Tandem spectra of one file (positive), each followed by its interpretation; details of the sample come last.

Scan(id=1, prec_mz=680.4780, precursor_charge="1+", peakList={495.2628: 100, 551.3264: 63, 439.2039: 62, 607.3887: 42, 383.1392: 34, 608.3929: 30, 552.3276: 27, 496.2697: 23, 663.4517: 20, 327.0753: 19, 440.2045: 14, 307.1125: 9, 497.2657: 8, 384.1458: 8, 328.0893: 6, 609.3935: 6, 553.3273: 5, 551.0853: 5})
Ion formula C42H67NO4P+; adduct and structure open. Class: Organic phosphoric acids and derivatives. Eluted at 7.3 min.

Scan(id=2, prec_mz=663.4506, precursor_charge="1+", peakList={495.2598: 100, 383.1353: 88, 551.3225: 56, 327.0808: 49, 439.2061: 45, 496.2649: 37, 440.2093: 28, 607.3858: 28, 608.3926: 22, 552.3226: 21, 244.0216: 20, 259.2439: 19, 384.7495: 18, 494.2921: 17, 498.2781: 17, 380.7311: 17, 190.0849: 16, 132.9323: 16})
Ion formula C42H64O4P+; adduct and structure open. Eluted at 5.8 min.
Possible structures for C42H63O4P [M+H]+ (probability): Tris(2,4-di-tert-butylphenyl)phosphate, CC(C)(C)c1ccc(OP(=O)(Oc2ccc(C(C)(C)C)cc2C(C)(C)C)Oc2ccc(C(C)(C)C)cc2C(C)(C)C)c(C(C)(C)C)c1: 22%; tris(2,5-ditert-butylphenyl) phosphate, CC(C)(C)c1ccc(C(C)(C)C)c(OP(=O)(Oc2cc(C(C)(C)C)ccc2C(C)(C)C)Oc2cc(C(C)(C)C)ccc2C(C)(C)C)c1: 3%; other: 75%

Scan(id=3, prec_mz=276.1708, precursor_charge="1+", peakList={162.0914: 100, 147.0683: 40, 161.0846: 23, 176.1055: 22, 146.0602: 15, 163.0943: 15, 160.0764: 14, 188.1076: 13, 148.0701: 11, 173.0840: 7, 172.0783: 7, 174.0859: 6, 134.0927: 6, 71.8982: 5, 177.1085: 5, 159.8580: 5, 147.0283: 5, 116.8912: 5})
Peaks explained: 176.1055 C11H14NO+, 162.0914 C10H12NO+. Ion C15H22N3O2+, likely [M+H]+ of C15H21N3O2; structure open. Class: Indoles and derivatives. Eluted at 3.0 min.
Possible structures for C15H21N3O2 [M+H]+ (probability): Physostigmine, CNC(=O)Oc1ccc2c(c1)C1(C)CCN(C)C1N2C: 13%; other: 87%

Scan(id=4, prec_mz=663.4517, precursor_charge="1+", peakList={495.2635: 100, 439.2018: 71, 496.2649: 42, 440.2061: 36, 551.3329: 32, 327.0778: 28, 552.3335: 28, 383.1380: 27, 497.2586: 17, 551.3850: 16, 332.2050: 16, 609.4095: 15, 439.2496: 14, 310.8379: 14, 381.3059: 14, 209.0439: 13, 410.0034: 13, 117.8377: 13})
Ion formula C42H64O4P+; adduct and structure open. Eluted at 5.8 min.
Possible structures for C42H63O4P [M+H]+ (probability): Tris(2,4-di-tert-butylphenyl)phosphate, CC(C)(C)c1ccc(OP(=O)(Oc2ccc(C(C)(C)C)cc2C(C)(C)C)Oc2ccc(C(C)(C)C)cc2C(C)(C)C)c(C(C)(C)C)c1: 32%; tris(2,5-ditert-butylphenyl) phosphate, CC(C)(C)c1ccc(C(C)(C)C)c(OP(=O)(Oc2cc(C(C)(C)C)ccc2C(C)(C)C)Oc2cc(C(C)(C)C)ccc2C(C)(C)C)c1: 5%; tris(2,6-ditert-butylphenyl) phosphate, CC(C)(C)c1cccc(C(C)(C)C)c1OP(=O)(Oc1c(C(C)(C)C)cccc1C(C)(C)C)Oc1c(C(C)(C)C)cccc1C(C)(C)C: 5%; CC(C)(C)c1cc(OP(=O)(Oc2ccc(C(C)(C)C)cc2C(C)(C)C)Oc2ccc(C(C)(C)C)cc2C(C)(C)C)cc(C(C)(C)C)c1: 3%; other: 55%

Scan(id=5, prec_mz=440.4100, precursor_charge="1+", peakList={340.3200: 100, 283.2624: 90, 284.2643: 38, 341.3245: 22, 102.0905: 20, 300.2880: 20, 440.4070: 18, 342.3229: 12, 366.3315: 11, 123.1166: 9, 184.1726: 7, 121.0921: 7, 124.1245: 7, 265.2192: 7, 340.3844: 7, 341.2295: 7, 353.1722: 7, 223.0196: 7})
Ion C27H54NO3+, likely [M+H]+ of C27H53NO3; structure open. Eluted at 6.0 min.
Possible structures for C27H53NO3 [M+H]+ (probability): CCCCCCCCCCCCCCCC(=O)OCCN1C(C)(C)CC(O)CC1(C)C (in silico): 21%; other: 79%

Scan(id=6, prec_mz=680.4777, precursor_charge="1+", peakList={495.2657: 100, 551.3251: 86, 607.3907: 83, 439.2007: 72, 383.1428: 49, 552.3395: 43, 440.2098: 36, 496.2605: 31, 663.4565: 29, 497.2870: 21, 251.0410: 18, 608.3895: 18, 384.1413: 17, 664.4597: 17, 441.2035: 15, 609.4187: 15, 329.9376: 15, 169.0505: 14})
Ion formula C42H67NO4P+; adduct and structure open. Class: Organic phosphoric acids and derivatives. Eluted at 7.6 min.

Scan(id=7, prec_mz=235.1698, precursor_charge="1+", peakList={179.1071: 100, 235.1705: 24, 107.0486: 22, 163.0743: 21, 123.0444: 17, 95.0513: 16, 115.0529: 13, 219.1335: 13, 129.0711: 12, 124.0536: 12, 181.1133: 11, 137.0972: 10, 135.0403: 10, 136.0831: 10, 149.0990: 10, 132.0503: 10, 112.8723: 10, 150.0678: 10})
Fragments: 179.1071 C11H15O2+, 163.0743 C10H11O2+, 107.0486 C7H7O+. Ion formula C15H23O2+; adduct and structure open. Eluted at 5.8 min.

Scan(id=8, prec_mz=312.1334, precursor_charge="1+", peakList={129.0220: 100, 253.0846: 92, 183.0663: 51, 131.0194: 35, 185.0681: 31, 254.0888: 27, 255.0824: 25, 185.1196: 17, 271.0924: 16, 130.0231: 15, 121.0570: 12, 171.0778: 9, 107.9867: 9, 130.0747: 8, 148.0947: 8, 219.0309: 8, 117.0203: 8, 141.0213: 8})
Main product ions: 253.0846 C11H14ClN4O+, 183.0663 C9H12ClN2+, 129.0220 C5H6ClN2+. 5-(N,N-Hexamethylene)amiloride, N=C(N)NC(=O)c1nc(Cl)c(N2CCCCCC2)nc1N; C12H18ClN7O, [M+H]+. No standard was run. Class: Diazines. Eluted at 4.1 min.
Possible structures for C12H18ClN7O [M+H]+ (probability): 5-(N,N-Hexamethylene)amiloride, N=C(N)NC(=O)c1nc(Cl)c(N2CCCCCC2)nc1N: 100%; other: 0%

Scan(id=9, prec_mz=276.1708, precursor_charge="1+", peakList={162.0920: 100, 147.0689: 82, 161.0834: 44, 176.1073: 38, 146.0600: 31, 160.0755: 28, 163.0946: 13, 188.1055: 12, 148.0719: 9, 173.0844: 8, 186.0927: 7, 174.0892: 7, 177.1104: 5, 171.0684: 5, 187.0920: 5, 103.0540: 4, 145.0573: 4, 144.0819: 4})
Peaks explained: 188.1055 C12H14NO+, 186.0927 C12H12NO+, 176.1073 C11H14NO+, 162.0920 C10H12NO+, 160.0755 C10H10NO+, 146.0600 C9H8NO+. Ion C15H22N3O2+, likely [M+H]+ of C15H21N3O2; structure open. Class: Indoles and derivatives. Eluted at 3.0 min.
Possible structures for C15H21N3O2 [M+H]+ (probability): Physostigmine, CNC(=O)Oc1ccc2c(c1)C1(C)CCN(C)C1N2C: 14%; other: 86%

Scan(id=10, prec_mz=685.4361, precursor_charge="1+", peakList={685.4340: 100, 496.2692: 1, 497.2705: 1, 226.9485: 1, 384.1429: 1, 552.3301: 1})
Ion formula C42H63NaO4P+; adduct and structure open. This ion alone may not settle the call. Eluted at 9.0 min.

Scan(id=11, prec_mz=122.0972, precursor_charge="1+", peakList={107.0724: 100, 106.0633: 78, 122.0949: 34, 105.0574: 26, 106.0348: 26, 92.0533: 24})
Ion C8H12N+, likely [M+H]+ of C8H11N; structure open. Eluted at 7.8 min.
Possible structures for C8H11N [M+H]+ (probability): N,N-Dimethylaniline, CN(C)c1ccccc1: 48%; 2,4,6-Trimethylpyridine, Cc1cc(C)nc(C)c1: 4%; other: 48%

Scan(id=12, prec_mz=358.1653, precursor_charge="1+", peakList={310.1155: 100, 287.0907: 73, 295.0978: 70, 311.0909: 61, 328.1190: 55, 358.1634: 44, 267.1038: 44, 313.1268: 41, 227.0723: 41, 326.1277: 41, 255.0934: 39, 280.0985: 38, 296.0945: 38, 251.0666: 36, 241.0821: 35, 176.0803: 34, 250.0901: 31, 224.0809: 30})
Ion formula C20H24NO5+; adduct and structure open. Eluted at 3.3 min.

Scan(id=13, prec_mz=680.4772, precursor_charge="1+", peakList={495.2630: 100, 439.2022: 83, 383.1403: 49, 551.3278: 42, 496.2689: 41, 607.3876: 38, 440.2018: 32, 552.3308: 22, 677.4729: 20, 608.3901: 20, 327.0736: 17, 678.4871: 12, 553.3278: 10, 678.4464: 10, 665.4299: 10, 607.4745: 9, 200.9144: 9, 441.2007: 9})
Ion formula C42H67NO4P+; adduct and structure open. Eluted at 6.8 min.

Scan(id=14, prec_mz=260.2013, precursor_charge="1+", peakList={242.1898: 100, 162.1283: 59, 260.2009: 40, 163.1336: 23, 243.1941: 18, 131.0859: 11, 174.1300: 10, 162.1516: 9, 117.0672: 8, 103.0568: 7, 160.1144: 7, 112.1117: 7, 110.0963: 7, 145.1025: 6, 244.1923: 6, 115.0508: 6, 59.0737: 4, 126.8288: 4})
Main product ions: 242.1898 C17H24N+, 162.1283 C11H16N+, 131.0859 C10H11+, 112.1117 C7H14N+. Vesamicol, OC1CCCCC1N1CCC(c2ccccc2)CC1; C17H25NO, [M+H]+. No standard was run. Eluted at 3.3 min.
Possible structures for C17H25NO [M+H]+ (probability): Vesamicol, OC1CCCCC1N1CCC(c2ccccc2)CC1: 95%; other: 5%

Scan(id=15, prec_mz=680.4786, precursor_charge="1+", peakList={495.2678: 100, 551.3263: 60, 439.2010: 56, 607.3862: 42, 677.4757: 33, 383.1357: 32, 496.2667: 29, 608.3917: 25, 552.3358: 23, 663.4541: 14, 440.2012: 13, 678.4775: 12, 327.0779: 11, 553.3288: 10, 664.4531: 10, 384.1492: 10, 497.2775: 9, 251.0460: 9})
Ion formula C42H67NO4P+; adduct and structure open. Class: Organic phosphoric acids and derivatives. Eluted at 6.8 min.

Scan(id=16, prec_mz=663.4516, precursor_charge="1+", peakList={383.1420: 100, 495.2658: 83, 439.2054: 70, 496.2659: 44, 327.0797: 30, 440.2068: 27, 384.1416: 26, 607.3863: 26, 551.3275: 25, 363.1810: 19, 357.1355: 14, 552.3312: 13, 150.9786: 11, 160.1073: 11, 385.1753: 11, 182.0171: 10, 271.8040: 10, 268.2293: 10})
Fragments: 495.2658 C30H40O4P+, 439.2054 C26H32O4P+, 383.1420 C22H24O4P+. Ion formula C42H64O4P+; adduct and structure open. Eluted at 5.9 min.
Possible structures for C42H63O4P [M+H]+ (probability): Tris(2,4-di-tert-butylphenyl)phosphate, CC(C)(C)c1ccc(OP(=O)(Oc2ccc(C(C)(C)C)cc2C(C)(C)C)Oc2ccc(C(C)(C)C)cc2C(C)(C)C)c(C(C)(C)C)c1: 22%; tris(2,6-ditert-butylphenyl) phosphate, CC(C)(C)c1cccc(C(C)(C)C)c1OP(=O)(Oc1c(C(C)(C)C)cccc1C(C)(C)C)Oc1c(C(C)(C)C)cccc1C(C)(C)C: 5%; other: 73%

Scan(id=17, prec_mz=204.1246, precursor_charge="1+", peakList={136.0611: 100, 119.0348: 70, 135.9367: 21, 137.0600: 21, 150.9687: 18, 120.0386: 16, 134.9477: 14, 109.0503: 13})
Ion formula C10H14N5+; adduct and structure open. Class: Imidazopyrimidines. Eluted at 2.7 min.
Possible structures for C10H13N5 [M+H]+ (probability): 9-Cyclopentyladenine, Nc1ncnc2c1ncn2C1CCCC1: 12%; other: 88%

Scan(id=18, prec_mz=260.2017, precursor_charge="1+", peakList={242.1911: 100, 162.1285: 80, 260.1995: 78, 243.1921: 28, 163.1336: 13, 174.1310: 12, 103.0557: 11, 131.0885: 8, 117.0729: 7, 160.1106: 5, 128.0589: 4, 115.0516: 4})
Assigned ions: 242.1911 C17H24N+, 162.1285 C11H16N+. Vesamicol, OC1CCCCC1N1CCC(c2ccccc2)CC1; C17H25NO, [M+H]+. No standard was run. Class: Piperidines. Eluted at 3.4 min.
Possible structures for C17H25NO [M+H]+ (probability): Vesamicol, OC1CCCCC1N1CCC(c2ccccc2)CC1: 97%; other: 3%

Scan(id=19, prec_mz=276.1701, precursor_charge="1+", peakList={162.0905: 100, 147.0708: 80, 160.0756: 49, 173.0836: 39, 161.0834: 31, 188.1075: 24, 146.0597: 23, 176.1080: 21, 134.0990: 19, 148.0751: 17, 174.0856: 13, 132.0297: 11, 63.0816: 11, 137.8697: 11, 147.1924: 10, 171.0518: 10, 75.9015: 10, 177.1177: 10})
Ion C15H22N3O2+, likely [M+H]+ of C15H21N3O2; structure open. Class: Indoles and derivatives. Eluted at 3.0 min.
Possible structures for C15H21N3O2 [M+H]+ (probability): Physostigmine, CNC(=O)Oc1ccc2c(c1)C1(C)CCN(C)C1N2C: 13%; other: 87%

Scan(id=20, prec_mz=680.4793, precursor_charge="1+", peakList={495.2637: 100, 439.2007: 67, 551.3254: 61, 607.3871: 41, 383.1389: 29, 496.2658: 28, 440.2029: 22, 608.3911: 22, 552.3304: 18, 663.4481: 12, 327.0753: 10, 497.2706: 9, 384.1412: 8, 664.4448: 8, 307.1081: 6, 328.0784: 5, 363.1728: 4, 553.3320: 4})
Ion formula C42H67NO4P+; adduct and structure open. Eluted at 7.3 min.

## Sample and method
Mass spectrometer: maXis
Study design: A library of known pharmacologically active compounds was pooled by plate row and analysed by LC-MS/MS to build reference spectra for a spectral library. Each run holds a pool of compounds from one library stock plate, with no biological comparison.
Sample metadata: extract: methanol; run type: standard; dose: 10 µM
Study: NIH Pharmacologically Active Library
Accession: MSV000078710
